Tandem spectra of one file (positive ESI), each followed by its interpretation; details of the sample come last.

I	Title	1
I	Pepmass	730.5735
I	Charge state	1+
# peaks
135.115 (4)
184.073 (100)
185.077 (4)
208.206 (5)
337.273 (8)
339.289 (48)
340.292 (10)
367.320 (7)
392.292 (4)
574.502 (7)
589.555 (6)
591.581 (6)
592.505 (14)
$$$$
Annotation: The ion is C41H81NO7P+. Class: Glycerophospholipids. Confidence 1.00. Eluted at 9.4 min.

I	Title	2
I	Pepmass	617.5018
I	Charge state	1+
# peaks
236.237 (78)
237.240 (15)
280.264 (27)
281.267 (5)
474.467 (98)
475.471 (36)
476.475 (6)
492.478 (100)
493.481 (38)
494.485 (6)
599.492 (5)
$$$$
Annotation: C34H70N2O5P+; most likely C34H69N2O5P as [M+H]+. No structure assigned. Class: Sphingolipids. Confidence 0.96. Eluted at 9.5 min.
Ranked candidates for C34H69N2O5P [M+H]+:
- CCCCCCCCCCCC=CC(O)C(COP(=O)(O)CCN)NC(=O)CCCCCCCCCCCCCCC (in silico): 0.22
- something else: 0.78

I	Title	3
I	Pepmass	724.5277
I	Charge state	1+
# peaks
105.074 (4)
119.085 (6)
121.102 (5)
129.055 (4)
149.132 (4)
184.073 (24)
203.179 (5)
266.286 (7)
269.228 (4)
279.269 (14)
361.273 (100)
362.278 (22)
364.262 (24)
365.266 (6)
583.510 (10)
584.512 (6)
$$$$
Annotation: The ion is C41H75NO7P+. Class: Glycerophospholipids. Confidence 1.00. Eluted at 9.6 min.

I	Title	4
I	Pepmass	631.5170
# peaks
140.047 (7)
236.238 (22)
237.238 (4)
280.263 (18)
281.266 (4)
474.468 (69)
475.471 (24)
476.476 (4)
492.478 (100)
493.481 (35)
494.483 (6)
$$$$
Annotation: No confident match or formula. Eluted at 9.7 min.

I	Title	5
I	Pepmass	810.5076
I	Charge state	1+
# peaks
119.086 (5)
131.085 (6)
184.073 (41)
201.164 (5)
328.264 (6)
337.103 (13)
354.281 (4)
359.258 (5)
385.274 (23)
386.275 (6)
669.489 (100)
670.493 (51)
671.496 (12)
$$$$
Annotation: The ion is C47H73NO8P+. Class: Glycerophospholipids. Confidence 0.97. Eluted at 9.8 min.

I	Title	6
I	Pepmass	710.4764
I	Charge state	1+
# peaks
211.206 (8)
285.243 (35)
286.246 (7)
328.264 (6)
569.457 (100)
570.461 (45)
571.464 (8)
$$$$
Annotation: PE 34:5, C39H68NO8P, [M+H]+; phosphatidylethanolamine by its class-specific fragments. Eluted at 9.8 min.

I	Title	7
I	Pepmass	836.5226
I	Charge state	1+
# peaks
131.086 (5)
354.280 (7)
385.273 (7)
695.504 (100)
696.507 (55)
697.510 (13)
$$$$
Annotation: Fragments are those of a phosphatidylethanolamine. Mass fits PE 44:12, C49H74NO8P, as [M+H]+. Only the total of carbons and double bonds is known. Eluted at 10.0 min.

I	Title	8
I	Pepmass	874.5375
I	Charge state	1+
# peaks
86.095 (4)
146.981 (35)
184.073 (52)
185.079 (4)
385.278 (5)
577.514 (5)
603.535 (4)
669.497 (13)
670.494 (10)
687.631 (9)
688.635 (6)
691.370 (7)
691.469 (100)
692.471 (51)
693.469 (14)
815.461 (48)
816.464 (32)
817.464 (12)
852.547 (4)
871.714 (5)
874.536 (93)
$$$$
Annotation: [M+Na]+ of PC 42:11, C50H78NO8P. Confidence 0.96. Eluted at 10.0 min.

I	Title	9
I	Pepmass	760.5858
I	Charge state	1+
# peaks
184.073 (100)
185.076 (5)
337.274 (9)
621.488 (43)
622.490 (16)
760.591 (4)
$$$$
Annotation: PC 34:1, C42H82NO8P, [M+H]+; phosphatidylcholine by its class-specific fragments. Eluted at 10.0 min.

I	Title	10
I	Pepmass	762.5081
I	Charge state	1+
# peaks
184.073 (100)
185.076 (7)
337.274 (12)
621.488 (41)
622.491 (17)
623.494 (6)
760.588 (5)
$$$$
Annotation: The ion is C43H73NO8P+. Class: Glycerophospholipids. Confidence 0.98. Eluted at 10.0 min.

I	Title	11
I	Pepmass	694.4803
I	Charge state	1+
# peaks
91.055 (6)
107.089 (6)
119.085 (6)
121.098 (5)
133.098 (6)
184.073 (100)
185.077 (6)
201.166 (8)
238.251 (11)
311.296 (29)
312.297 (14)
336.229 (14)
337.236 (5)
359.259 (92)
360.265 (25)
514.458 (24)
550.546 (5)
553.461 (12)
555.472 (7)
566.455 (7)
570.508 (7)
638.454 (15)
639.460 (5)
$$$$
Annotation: The ion is C39H69NO7P+. Class: Glycerophospholipids. Confidence 1.00. Eluted at 10.0 min.

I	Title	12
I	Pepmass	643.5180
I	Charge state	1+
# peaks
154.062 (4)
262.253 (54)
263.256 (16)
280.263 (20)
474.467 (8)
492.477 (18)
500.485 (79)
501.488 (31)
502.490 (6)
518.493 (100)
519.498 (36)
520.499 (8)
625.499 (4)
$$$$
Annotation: C36H72N2O5P+; most likely C36H71N2O5P as [M+H]+. No structure assigned. Class: Sphingolipids. Confidence 0.91. Eluted at 10.1 min.
Ranked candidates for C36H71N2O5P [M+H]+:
- CCCCCCCCCC=CCCC=CC(O)C(COP(=O)(O)CCN)NC(=O)CCCCCCCCCCCCCCC: 0.44
- something else: 0.56

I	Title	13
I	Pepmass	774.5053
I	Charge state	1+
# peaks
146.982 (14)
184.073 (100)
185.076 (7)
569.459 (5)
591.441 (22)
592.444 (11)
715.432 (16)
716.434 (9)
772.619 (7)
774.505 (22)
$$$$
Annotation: The ion is C42H74NNaO8P+. Class: Glycerophospholipids. Confidence 0.98. Eluted at 10.1 min.

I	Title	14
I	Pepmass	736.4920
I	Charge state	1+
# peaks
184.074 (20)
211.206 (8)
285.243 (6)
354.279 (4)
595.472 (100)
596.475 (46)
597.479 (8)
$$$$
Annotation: The ion is C41H71NO8P+. Class: Glycerophospholipids. Confidence 0.99. Eluted at 10.1 min.

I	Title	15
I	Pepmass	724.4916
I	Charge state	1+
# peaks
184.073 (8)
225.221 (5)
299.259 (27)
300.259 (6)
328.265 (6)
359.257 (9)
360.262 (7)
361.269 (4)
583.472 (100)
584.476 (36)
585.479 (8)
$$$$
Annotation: The ion is C40H71NO8P+. Class: Glycerophospholipids. Confidence 0.99. Eluted at 10.1 min.

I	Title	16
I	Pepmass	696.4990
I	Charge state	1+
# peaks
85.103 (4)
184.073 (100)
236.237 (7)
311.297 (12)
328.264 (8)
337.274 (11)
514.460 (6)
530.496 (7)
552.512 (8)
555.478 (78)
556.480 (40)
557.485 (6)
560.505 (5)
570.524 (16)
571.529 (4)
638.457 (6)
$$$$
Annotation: The ion is C39H71NO7P+. Class: Glycerophospholipids. Confidence 0.97. Eluted at 10.1 min.

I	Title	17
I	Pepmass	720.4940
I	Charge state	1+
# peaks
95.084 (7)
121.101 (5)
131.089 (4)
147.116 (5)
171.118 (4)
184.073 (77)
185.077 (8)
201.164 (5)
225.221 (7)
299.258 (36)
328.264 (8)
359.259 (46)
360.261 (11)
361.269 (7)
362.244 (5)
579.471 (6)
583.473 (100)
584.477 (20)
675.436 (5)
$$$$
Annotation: Formula only (level 4): ion C41H71NO7P+; adduct uncertain. Eluted at 10.1 min.

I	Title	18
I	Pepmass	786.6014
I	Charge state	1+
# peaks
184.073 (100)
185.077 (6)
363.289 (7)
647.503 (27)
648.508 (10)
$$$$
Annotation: [M+H]+ of PC 36:2, C44H84NO8P (rule-based lipid annotation). Eluted at 10.2 min.

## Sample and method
Source given for the study: food metagenome
Instrument: maXis
Method: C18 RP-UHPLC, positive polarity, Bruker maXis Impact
Material: squid (tentacle 17)
Treatment: raw
Extract: ethanol
Title: GFOP - Food - Plate5 meat
Keywords: Global FoodOmics, food, metabolome, meat, raw, microbiome
